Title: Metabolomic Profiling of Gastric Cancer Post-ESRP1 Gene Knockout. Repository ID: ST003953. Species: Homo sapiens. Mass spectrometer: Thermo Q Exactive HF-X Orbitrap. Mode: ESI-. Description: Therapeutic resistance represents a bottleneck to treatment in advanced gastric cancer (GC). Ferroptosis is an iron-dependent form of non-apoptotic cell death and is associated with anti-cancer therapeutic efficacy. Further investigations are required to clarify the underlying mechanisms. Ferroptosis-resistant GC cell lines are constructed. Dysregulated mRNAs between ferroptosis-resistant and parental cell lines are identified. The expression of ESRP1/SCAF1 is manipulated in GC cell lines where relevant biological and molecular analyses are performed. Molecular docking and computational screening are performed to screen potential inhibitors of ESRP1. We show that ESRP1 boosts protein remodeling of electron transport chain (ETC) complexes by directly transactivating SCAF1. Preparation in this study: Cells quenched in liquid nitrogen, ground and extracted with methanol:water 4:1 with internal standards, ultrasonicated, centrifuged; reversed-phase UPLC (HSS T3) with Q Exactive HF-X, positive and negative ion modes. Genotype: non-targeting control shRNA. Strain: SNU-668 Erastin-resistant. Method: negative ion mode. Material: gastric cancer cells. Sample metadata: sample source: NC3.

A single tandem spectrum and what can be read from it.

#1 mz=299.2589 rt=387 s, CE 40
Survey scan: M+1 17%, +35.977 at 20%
59.0128  635 [C2H3O2-] | 92.9267  222 | 94.9240  86 | 212.8593  46 | 253.2548  66 | 299.2587  999 [C18H35O3- (precursor)]
Assignment: Ion formula C18H35O3-; adduct and structure open. Likely class: Fatty Acyls. Estimated probability 0.93.
